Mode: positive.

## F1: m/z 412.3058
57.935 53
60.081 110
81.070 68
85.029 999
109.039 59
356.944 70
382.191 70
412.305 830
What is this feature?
Level 3: CAR 16:2;O | C23H41NO5 | [M+H]+. Eluted at 5.5 min.
Peaks:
  60.081 C3H10N+
  81.070 C6H9+
  85.029 C4H5O2+
  412.305 C23H42NO5+ precursor

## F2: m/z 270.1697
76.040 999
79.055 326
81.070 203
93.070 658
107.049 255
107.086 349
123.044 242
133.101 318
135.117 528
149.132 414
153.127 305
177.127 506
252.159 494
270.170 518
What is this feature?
C14H24NO4+; most likely C14H23NO4 as [M+H]+. No structure assigned. Likely class: Carboxylic acids and derivatives. Eluted at 3.9 min.
Peaks:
  76.040 C2H6NO2+
  79.055 C6H7+
  81.070 C6H9+
  93.070 C7H9+
  107.049 C7H7O+
  107.086 C8H11+
  123.044 C7H7O2+
  133.101 C10H13+
  135.117 C10H15+
  149.132 C11H17+
  153.127 C10H17O+
  177.127 C12H17O+
  270.170 C14H24NO4+ precursor
Possible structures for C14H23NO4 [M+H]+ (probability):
  CCCCCC1C(=O)CCC1CC(=O)NCC(=O)O (in silico) (12%)
  none of these (88%)

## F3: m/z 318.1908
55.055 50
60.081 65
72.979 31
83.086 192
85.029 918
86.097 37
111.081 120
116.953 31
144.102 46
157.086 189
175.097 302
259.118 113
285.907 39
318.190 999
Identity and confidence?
The ion is C15H28NO6+. Likely class: Fatty Acyls. Eluted at 2.8 min.
Peaks:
  55.055 C4H7+
  60.081 C3H10N+
  83.086 C6H11+
  85.029 C4H5O2+
  111.081 C7H11O+
  144.102 C7H14NO2+
  157.086 C8H13O3+
  175.097 C8H15O4+
  259.118 C12H19O6+
  318.190 C15H28NO6+ precursor

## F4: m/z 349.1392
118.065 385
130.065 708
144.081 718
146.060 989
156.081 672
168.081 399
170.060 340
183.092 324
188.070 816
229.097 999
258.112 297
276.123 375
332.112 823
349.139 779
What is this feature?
C17H21N2O6+; most likely C17H20N2O6 as [M+H]+. No structure assigned. Eluted at 1.2 min.
Peaks:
  118.065 C8H8N+
  130.065 C9H8N+
  144.081 C10H10N+
  146.060 C9H8NO+
  156.081 C11H10N+
  168.081 C12H10N+
  170.060 C11H8NO+
  183.092 C12H11N2+
  188.070 C11H10NO2+
  229.097 C13H13N2O2+
  258.112 C15H16NO3+
  276.123 C15H18NO4+
  332.112 C17H18NO6+
  349.139 C17H21N2O6+ precursor

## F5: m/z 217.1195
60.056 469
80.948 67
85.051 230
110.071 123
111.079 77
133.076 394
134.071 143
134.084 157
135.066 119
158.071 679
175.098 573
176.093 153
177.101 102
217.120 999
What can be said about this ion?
C10H13N6+; most likely C10H12N6 as [M+H]+. No structure assigned. Eluted at 10.5 min.
Peaks:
  110.071 C5H8N3+
  133.076 C8H9N2+
  134.071 C7H8N3+
  134.084 C8H10N2+•
  135.066 C6H7N4+
  158.071 C9H8N3+
  175.098 C9H11N4+
  176.093 C8H10N5+
  217.120 C10H13N6+ precursor
Possible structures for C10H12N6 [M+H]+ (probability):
  2-N-(4-methylphenyl)-1,3,5-triazine-2,4,6-triamine, Cc1ccc(Nc2nc(N)nc(N)n2)cc1 (10%)
  2-N-(3-methylphenyl)-1,3,5-triazine-2,4,6-triamine, Cc1cccc(Nc2nc(N)nc(N)n2)c1 (4%)
  none of these (86%)

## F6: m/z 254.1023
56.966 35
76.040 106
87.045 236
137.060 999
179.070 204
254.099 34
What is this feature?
C12H16NO5+; most likely C12H15NO5 as [M+H]+. No structure assigned. Likely class: Carboxylic acids and derivatives. Eluted at 2.6 min.
Peaks:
  76.040 C2H6NO2+
  87.045 C4H7O2+
  137.060 C8H9O2+
  179.070 C10H11O3+
Possible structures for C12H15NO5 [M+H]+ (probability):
  2-[3-(4-hydroxy-3-methoxyphenyl)propanoylamino]acetic acid, COc1cc(CCC(=O)NCC(=O)O)ccc1O (in silico) (15%)
  none of these (85%)

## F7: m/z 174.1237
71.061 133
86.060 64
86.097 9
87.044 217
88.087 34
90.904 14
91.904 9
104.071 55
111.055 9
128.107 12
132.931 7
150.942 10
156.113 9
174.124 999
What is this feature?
C7H16N3O2+; most likely C7H15N3O2 as [M+H]+. No structure assigned. Eluted at 0.5 min.
Peaks:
  71.061 C3H7N2+
  86.060 C4H8NO+
  86.097 C5H12N+
  87.044 C4H7O2+
  88.087 C3H10N3+
  104.071 C4H10NO2+
  156.113 C7H14N3O+
  174.124 C7H16N3O2+ precursor
Possible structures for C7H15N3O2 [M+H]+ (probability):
  4-[[amino(dimethylamino)methylidene]amino]butanoic acid, CN(C)C(N)=NCCCC(=O)O (16%)
  CN=C(NC)NCCCC(=O)O (in silico) (14%)
  none of these (70%)

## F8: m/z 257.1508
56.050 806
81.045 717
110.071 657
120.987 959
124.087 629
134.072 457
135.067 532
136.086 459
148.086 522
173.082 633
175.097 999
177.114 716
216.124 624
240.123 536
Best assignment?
The ion is C13H17N6+. Another ion of the same compound would help confirm this. Eluted at 11.8 min.
Peaks:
  56.050 C3H6N+
  81.045 C4H5N2+
  110.071 C5H8N3+
  124.087 C6H10N3+
  134.072 C7H8N3+
  135.067 C6H7N4+
  136.086 C7H10N3+
  148.086 C8H10N3+
  173.082 C9H9N4+
  175.097 C9H11N4+

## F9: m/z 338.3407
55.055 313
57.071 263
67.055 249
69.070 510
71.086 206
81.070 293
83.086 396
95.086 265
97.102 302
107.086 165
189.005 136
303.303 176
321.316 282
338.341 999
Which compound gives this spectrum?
C22H44NO+; most likely C22H43NO as [M+H]+. No structure assigned. Likely class: Fatty Acyls. Eluted at 8.1 min.
Peaks:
  55.055 C4H7+
  57.071 C4H9+
  67.055 C5H7+
  69.070 C5H9+
  71.086 C5H11+
  81.070 C6H9+
  83.086 C6H11+
  95.086 C7H11+
  97.102 C7H13+
  107.086 C8H11+
  321.316 C22H41O+
  338.341 C22H44NO+ precursor

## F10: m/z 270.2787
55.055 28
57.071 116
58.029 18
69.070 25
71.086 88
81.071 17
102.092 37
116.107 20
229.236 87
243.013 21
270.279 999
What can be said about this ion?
C17H36NO+; most likely C17H35NO as [M+H]+. No structure assigned. Eluted at 8.3 min.
Peaks:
  55.055 C4H7+
  57.071 C4H9+
  58.029 C2H4NO+
  69.070 C5H9+
  71.086 C5H11+
  81.071 C6H9+
  102.092 C5H12NO+
  116.107 C6H14NO+
  270.279 C17H36NO+ precursor

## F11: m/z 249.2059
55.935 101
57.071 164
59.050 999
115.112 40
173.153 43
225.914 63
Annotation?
C13H29O4+; most likely C13H28O4 as [M+H]+. No structure assigned. Likely class: Organooxygen compounds. Eluted at 5.2 min.
Peaks:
  57.071 C4H9+
  59.050 C3H7O+
  173.153 C10H21O2+
Possible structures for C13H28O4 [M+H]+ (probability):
  Tri(propylene glycol) butyl ether, CCCCOCC(C)OCC(C)OCC(C)O (11%)
  2-[2-(2-butoxypropoxy)propoxy]propan-1-ol, CCCCOC(C)COC(C)COC(C)CO (4%)
  3-[3-(3-butoxypropoxy)propoxy]propan-1-ol, CCCCOCCCOCCCOCCCO (3%)
  none of these (82%)

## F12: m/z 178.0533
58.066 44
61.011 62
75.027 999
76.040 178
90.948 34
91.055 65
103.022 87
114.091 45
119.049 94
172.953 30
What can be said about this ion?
C6H12NO3S+; most likely C6H11NO3S as [M+H]+. No structure assigned. Likely class: Carboxylic acids and derivatives. Eluted at 0.9 min.
Peaks:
  58.066 C3H8N+
  61.011 C2H5S+
  75.027 C3H7S+
  76.040 C2H6NO2+
  103.022 C4H7OS+
  114.091 C6H12NO+
Possible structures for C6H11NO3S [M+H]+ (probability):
  2-(3-methylsulfanylpropanoylamino)acetic acid, CSCCC(=O)NCC(=O)O (in silico) (20%)
  none of these (80%)

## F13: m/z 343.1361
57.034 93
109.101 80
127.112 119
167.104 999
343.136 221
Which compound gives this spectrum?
C14H24NaO8+; most likely C14H24O8 as [M+Na]+. No structure assigned. Eluted at 2.8 min.
Peaks:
  57.034 C3H5O+
  109.101 C8H13+
  127.112 C8H15O+
  167.104 C8H16NaO2+
  343.136 C14H24NaO8+ precursor

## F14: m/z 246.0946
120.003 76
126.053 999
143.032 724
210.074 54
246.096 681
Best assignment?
C8H17NNaO6+; most likely C8H17NO6 as [M+Na]+. No structure assigned. Likely class: Organooxygen compounds. Eluted at 0.3 min.
Peaks:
  126.053 C4H9NNaO2+
  143.032 C4H8NaO4+
  246.096 C8H17NNaO6+ precursor
Possible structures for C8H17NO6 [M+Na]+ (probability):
  O=CC(NCCO)C(O)C(O)C(O)CO (in silico) (20%)
  2-(2-aminoethoxy)-3,4,5,6-tetrahydroxyhexanal, NCCOC(C=O)C(O)C(O)C(O)CO (6%)
  none of these (74%)

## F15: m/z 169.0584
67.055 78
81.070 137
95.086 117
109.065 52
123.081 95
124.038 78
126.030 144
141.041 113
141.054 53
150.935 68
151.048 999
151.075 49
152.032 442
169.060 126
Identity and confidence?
C5H10N2NaO3+; most likely C5H10N2O3 as [M+Na]+. No structure assigned. Likely class: Carboxylic acids and derivatives. Eluted at 0.3 min.
Peaks:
  67.055 C5H7+
  124.038 C4H7NNaO2+
  151.048 C5H8N2NaO2+
  152.032 C5H7NNaO3+
  169.060 C5H10N2NaO3+ precursor
Possible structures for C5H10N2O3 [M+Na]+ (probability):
  Glutamine, NC(=O)CCC(N)C(=O)O (42%)
  none of these (58%)

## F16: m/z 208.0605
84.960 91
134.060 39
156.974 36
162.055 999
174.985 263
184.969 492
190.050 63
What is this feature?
C10H10NO4+; most likely C10H9NO4 as [M+H]+. No structure assigned. Eluted at 2.3 min.
Peaks:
  162.055 C9H8NO2+
  190.050 C10H8NO3+
Possible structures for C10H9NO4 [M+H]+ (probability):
  2-(6-hydroxy-2-oxo-1,3-dihydroindol-3-yl)acetic acid, O=C(O)CC1C(=O)Nc2cc(O)ccc21 (15%)
  2-(5-hydroxy-2-oxo-1,3-dihydroindol-3-yl)acetic acid, O=C(O)CC1C(=O)Nc2ccc(O)cc21 (in silico) (7%)
  2-(7-hydroxy-2-oxo-1,3-dihydroindol-3-yl)acetic acid, O=C(O)CC1C(=O)Nc2c(O)cccc21 (4%)
  none of these (74%)

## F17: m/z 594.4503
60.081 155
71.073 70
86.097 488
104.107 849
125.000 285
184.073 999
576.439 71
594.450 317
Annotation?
Lipid: LPC 23:0 (C31H64NO7P, [M+H]+). Eluted at 9.1 min.
Peaks:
  60.081 C3H10N+
  86.097 C5H12N+
  104.107 C5H14NO+
  125.000 C2H6O4P+
  184.073 C5H15NO4P+
  576.439 C31H63NO6P+
  594.450 C31H65NO7P+ precursor

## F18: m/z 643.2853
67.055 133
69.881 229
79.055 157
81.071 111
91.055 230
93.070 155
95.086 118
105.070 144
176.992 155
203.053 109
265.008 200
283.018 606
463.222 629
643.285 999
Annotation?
Lipid LPI 20:4 (C29H49O12P, [M+Na]+); chains and positions are not fixed. Eluted at 7.0 min.
Peaks:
  67.055 C5H7+
  79.055 C6H7+
  81.071 C6H9+
  91.055 C7H7+
  93.070 C7H9+
  95.086 C7H11+
  105.070 C8H9+
  176.992 C3H7NaO5P+
  203.053 C6H12NaO6+
  463.222 C23H37NaO6P+
  643.285 C29H49NaO12P+ precursor

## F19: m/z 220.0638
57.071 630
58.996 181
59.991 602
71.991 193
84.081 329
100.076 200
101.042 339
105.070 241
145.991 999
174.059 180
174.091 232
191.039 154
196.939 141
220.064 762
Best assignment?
C8H14NO4S+; most likely C8H13NO4S as [M+H]+. No structure assigned. Eluted at 3.5 min.
Peaks:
  57.071 C4H9+
  58.996 C2H3S+
  59.991 CH2NS+
  71.991 C2H2NS+
  84.081 C5H10N+
  100.076 C5H10NO+
  101.042 C5H9S+
  105.070 C8H9+
  145.991 C4H4NO3S+
  174.059 C7H12NO2S+
  191.039 C7H11O4S+
  220.064 C8H14NO4S+ precursor

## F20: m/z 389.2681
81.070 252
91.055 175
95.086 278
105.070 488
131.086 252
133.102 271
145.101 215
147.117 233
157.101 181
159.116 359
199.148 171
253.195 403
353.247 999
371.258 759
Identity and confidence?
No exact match. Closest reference: Gitoxigenin, CC12CCC(O)CC1CCC1C2CCC2(C)C(C3=CC(=O)OC3)C(O)CC12O ([M+H-H2O]+ 373.2373), shifted by +16.0313 (+CH4). That gives C24H37O4+. Treat the relationship as a lead only. Eluted at 10.6 min.
Peaks:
  81.070 C6H9+
  91.055 C7H7+
  95.086 C7H11+
  105.070 C8H9+
  131.086 C10H11+
  133.102 C10H13+
  145.101 C11H13+
  147.117 C11H15+
  157.101 C12H13+
  159.116 C12H15+
  353.247 C24H33O2+
  371.258 C24H35O3+

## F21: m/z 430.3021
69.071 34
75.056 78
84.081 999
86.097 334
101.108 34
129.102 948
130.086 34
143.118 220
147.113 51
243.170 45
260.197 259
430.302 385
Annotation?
C20H40N5O5+; most likely C20H39N5O5 as [M+H]+. No structure assigned. Eluted at 2.8 min.
Peaks:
  75.056 C2H7N2O+
  84.081 C5H10N+
  86.097 C5H12N+
  129.102 C6H13N2O+
  143.118 C7H15N2O+
  147.113 C6H15N2O2+
  243.170 C12H23N2O3+
  260.197 C12H26N3O3+
  430.302 C20H40N5O5+ precursor

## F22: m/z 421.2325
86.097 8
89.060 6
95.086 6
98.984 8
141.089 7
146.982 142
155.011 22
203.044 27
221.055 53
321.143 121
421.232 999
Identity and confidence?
C18H39NaO7P+; most likely C18H39O7P as [M+Na]+. No structure assigned. Likely class: Organic phosphoric acids and derivatives. Eluted at 7.0 min.
Peaks:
  89.060 C4H9O2+
  95.086 C7H11+
  141.089 C6H14NaO2+
  146.982 C2H5NaO4P+
  203.044 C6H13NaO4P+
  221.055 C6H15NaO5P+
  421.232 C18H39NaO7P+ precursor
Possible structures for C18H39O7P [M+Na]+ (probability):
  Tri(butoxyethyl)phosphate, CCCCOCCOP(=O)(OCCOCCCC)OCCOCCCC (17%)
  none of these (83%)

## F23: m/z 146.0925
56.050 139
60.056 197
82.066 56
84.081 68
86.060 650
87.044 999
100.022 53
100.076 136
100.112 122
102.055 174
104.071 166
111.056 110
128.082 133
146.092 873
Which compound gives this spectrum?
C5H12N3O2+; most likely C5H11N3O2 as [M+H]+. No structure assigned. Eluted at 0.4 min.
Peaks:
  56.050 C3H6N+
  86.060 C4H8NO+
  87.044 C4H7O2+
  102.055 C4H8NO2+
  104.071 C4H10NO2+
  111.056 C5H7N2O+
  128.082 C5H10N3O+
  146.092 C5H12N3O2+ precursor
Possible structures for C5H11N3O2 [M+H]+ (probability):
  4-guanidinobutanoic acid, NC(N)=NCCCC(=O)O (30%)
  4-(hydrazinylmethylideneamino)butanoic acid, NN=CNCCCC(=O)O (18%)
  none of these (52%)

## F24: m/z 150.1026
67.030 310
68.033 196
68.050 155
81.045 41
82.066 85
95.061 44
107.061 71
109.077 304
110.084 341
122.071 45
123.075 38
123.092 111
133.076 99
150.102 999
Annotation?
The ion is C8H12N3+. Eluted at 11.8 min.
Peaks:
  67.030 C3H3N2+
  68.050 C4H6N+
  81.045 C4H5N2+
  82.066 C5H8N+
  95.061 C5H7N2+
  107.061 C6H7N2+
  109.077 C6H9N2+
  122.071 C6H8N3+
  123.092 C7H11N2+
  133.076 C8H9N2+
  150.102 C8H12N3+ precursor

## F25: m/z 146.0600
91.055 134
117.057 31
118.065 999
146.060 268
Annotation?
The ion is C9H8NO+. Eluted at 1.3 min.
Peaks:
  91.055 C7H7+
  118.065 C8H8N+
  146.060 C9H8NO+ precursor

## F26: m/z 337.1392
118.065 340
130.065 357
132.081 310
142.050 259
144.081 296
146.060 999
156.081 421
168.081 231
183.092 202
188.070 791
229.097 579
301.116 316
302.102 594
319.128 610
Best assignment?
C16H21N2O6+; most likely C16H20N2O6 as [M+H]+. No structure assigned. Eluted at 1.4 min.
Peaks:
  118.065 C8H8N+
  130.065 C9H8N+
  132.081 C9H10N+
  142.050 C6H8NO3+
  144.081 C10H10N+
  146.060 C9H8NO+
  156.081 C11H10N+
  168.081 C12H10N+
  183.092 C12H11N2+
  188.070 C11H10NO2+
  229.097 C13H13N2O2+
  302.102 C16H16NO5+
Possible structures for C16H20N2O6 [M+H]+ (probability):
  NC(Cc1cn(C2OCC(O)C(O)C2O)c2ccccc12)C(=O)O (8%)
  NC(Cc1c(C2OCC(O)C(O)C2O)[nH]c2ccccc12)C(=O)O (8%)
  NC(Cc1cn(C2OC(CO)C(O)C2O)c2ccccc12)C(=O)O (in silico) (5%)
  O=C(O)C1Cc2c([nH]c3ccccc23)C(C(O)C(O)C(O)CO)N1 (5%)
  none of these (74%)

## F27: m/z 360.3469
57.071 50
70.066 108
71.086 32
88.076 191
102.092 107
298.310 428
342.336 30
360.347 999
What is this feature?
The ion is C21H46NO3+. Likely class: Organonitrogen compounds. Eluted at 6.1 min.
Peaks:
  57.071 C4H9+
  70.066 C4H8N+
  71.086 C5H11+
  88.076 C4H10NO+
  102.092 C5H12NO+
  298.310 C19H40NO+
  342.336 C21H44NO2+
  360.347 C21H46NO3+ precursor

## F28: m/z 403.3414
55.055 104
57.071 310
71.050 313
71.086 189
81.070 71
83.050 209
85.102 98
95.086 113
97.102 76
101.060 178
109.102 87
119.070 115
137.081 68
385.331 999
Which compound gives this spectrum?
C23H47O5+; most likely C23H46O5 as [M+H]+. No structure assigned. Likely class: Fatty Acyls. Eluted at 8.5 min.
Peaks:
  55.055 C4H7+
  57.071 C4H9+
  71.050 C4H7O+
  71.086 C5H11+
  81.070 C6H9+
  83.050 C5H7O+
  85.102 C6H13+
  95.086 C7H11+
  97.102 C7H13+
  101.060 C5H9O2+
  109.102 C8H13+
  119.070 C5H11O3+
  137.081 C5H13O4+
  385.331 C23H45O4+
Possible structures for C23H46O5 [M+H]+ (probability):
  [3-hydroxy-2,2-bis(hydroxymethyl)propyl] octadecanoate, CCCCCCCCCCCCCCCCCC(=O)OCC(CO)(CO)CO (30%)
  CC(CCC(C(=O)OCC(CO)(CO)CO)C(C)CC(C)(C)C)CC(C)(C)C (8%)
  none of these (62%)

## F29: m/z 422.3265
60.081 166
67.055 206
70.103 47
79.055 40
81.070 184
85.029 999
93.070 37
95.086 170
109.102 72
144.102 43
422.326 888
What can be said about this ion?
The ion is C25H44NO4+. Likely class: Fatty Acyls. Eluted at 6.2 min.
Peaks:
  60.081 C3H10N+
  67.055 C5H7+
  81.070 C6H9+
  85.029 C4H5O2+
  95.086 C7H11+
  109.102 C8H13+
  144.102 C7H14NO2+
  422.326 C25H44NO4+ precursor

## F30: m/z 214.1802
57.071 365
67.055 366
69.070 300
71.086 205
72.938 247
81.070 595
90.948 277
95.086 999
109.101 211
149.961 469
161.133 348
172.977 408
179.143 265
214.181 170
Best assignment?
C12H24NO2+; most likely C12H20O2 as [M+NH4]+. No structure assigned. Eluted at 5.0 min.
Peaks:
  57.071 C4H9+
  67.055 C5H7+
  69.070 C5H9+
  71.086 C5H11+
  81.070 C6H9+
  95.086 C7H11+
  109.101 C8H13+
  161.133 C12H17+
  179.143 C12H19O+
  214.181 C12H24NO2+ precursor

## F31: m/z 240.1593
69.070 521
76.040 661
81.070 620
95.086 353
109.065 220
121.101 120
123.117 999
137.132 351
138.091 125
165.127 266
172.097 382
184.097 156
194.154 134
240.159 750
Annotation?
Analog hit: 3-hydroxynonanoyl glycine | CCCCCCC(O)CC(=O)NCC(=O)O | [M+H-H2O]+ | delta +26.0157 | +C2H2. Ion formula C13H22NO3+. The link is tentative. Eluted at 3.3 min.
Peaks:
  69.070 C5H9+
  76.040 C2H6NO2+
  81.070 C6H9+
  95.086 C7H11+
  109.065 C7H9O+
  121.101 C9H13+
  123.117 C9H15+
  137.132 C10H17+
  138.091 C8H12NO+
  165.127 C11H17O+
  194.154 C12H20NO+
  240.159 C13H22NO3+ precursor

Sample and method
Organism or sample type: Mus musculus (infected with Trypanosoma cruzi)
Mass spectrometer: Q Exactive
Sample: method: polar C18, positive mode, Q Exactive; material: blood plasma; health: acute Chagas disease; extract: methanol (100%); latitude and longitude as deposited: 35.19 N, 97.44 W; treatment: carnitine
Study: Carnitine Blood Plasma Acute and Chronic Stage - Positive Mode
